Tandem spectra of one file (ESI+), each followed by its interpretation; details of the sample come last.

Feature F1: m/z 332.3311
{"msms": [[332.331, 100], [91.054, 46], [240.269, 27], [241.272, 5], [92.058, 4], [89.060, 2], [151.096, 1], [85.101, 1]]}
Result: Benzyl-dimethyl-tetradecylammonium, CCCCCCCCCCCCCC[N+](C)(C)Cc1ccccc1 or a close isomer (C23H42N, [M]+). Retention time: 5.4 min.
Chance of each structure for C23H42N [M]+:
- Benzyl-dimethyl-tetradecylammonium, CCCCCCCCCCCCCC[N+](C)(C)Cc1ccccc1, p=0.94
- other, p=0.06
Peak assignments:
- 91.054: C7H7+
- 240.269: C16H34N+
- 332.331: C23H42N+ precursor

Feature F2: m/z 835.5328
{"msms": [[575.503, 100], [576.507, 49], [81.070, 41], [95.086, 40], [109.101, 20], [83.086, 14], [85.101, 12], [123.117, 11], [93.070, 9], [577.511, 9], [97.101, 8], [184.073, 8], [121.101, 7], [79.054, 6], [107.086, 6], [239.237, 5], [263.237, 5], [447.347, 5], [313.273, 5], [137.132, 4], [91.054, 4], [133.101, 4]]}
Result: Likely formula C43H79O13P ([M+H]+, ion C43H80O13P+). Likely class: Glycerophospholipids. Retention time: 5.4 min.
Peak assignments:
- 79.054: C6H7+
- 81.070: C6H9+
- 83.086: C6H11+
- 85.101: C6H13+
- 91.054: C7H7+
- 93.070: C7H9+
- 95.086: C7H11+
- 97.101: C7H13+
- 107.086: C8H11+
- 109.101: C8H13+
- 121.101: C9H13+
- 123.117: C9H15+
- 137.132: C10H17+
- 239.237: C16H31O+
- 263.237: C18H31O+
- 313.273: C19H37O3+
- 447.347: C28H47O4+
- 575.503: C37H67O4+

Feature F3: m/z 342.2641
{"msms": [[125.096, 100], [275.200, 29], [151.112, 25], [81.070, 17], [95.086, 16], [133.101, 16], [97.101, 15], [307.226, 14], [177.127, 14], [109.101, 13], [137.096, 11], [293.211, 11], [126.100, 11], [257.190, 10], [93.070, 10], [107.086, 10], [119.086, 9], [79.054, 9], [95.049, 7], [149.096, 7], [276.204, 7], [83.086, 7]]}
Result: Likely formula C19H32O4 ([M+NH4]+, ion C19H36NO4+). Retention time: 5.5 min.
Peak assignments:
- 79.054: C6H7+
- 81.070: C6H9+
- 83.086: C6H11+
- 93.070: C7H9+
- 95.049: C6H7O+
- 95.086: C7H11+
- 97.101: C7H13+
- 107.086: C8H11+
- 109.101: C8H13+
- 119.086: C9H11+
- 125.096: C8H13O+
- 133.101: C10H13+
- 137.096: C9H13O+
- 149.096: C10H13O+
- 151.112: C10H15O+
- 177.127: C12H17O+
- 257.190: C18H25O+
- 275.200: C18H27O2+
- 293.211: C18H29O3+
- 307.226: C19H31O3+

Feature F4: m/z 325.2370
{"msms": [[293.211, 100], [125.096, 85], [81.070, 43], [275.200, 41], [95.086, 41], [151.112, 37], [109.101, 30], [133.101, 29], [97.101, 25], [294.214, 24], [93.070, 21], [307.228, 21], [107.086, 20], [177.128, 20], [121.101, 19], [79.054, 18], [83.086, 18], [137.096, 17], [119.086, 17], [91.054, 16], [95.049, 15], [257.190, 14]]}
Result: Likely formula C19H32O4 ([M+H]+, ion C19H33O4+). Retention time: 5.5 min.
Peak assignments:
- 79.054: C6H7+
- 81.070: C6H9+
- 83.086: C6H11+
- 91.054: C7H7+
- 93.070: C7H9+
- 95.049: C6H7O+
- 95.086: C7H11+
- 97.101: C7H13+
- 107.086: C8H11+
- 109.101: C8H13+
- 119.086: C9H11+
- 121.101: C9H13+
- 125.096: C8H13O+
- 133.101: C10H13+
- 137.096: C9H13O+
- 151.112: C10H15O+
- 177.128: C12H17O+
- 257.190: C18H25O+
- 275.200: C18H27O2+
- 293.211: C18H29O3+
- 307.228: C19H31O3+

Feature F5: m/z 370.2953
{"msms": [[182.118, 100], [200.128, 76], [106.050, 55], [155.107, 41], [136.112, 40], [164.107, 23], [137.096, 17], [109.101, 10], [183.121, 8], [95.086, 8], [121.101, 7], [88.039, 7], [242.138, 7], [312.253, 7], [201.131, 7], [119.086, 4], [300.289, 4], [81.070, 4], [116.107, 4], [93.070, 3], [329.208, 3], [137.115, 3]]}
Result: Composition C21H40NO4+; not identified further. Retention time: 5.5 min.
Peak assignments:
- 88.039: C3H6NO2+
- 95.086: C7H11+
- 106.050: C3H8NO3+
- 109.101: C8H13+
- 119.086: C9H11+
- 121.101: C9H13+
- 136.112: C9H14N+
- 137.096: C9H13O+
- 155.107: C9H15O2+
- 164.107: C10H14NO+
- 182.118: C10H16NO2+
- 200.128: C10H18NO3+
- 242.138: C12H20NO4+
- 312.253: C18H34NO3+

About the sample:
Organism: Zea mays with Bacillus subtilis
Acquired on: Q-Exactive
Preparation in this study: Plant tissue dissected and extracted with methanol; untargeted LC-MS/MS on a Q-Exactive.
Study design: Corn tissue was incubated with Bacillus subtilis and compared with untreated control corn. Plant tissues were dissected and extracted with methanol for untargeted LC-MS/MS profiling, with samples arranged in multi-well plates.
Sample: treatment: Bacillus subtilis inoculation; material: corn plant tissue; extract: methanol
Dataset: Corn-Bacillus Interaction V
Tags: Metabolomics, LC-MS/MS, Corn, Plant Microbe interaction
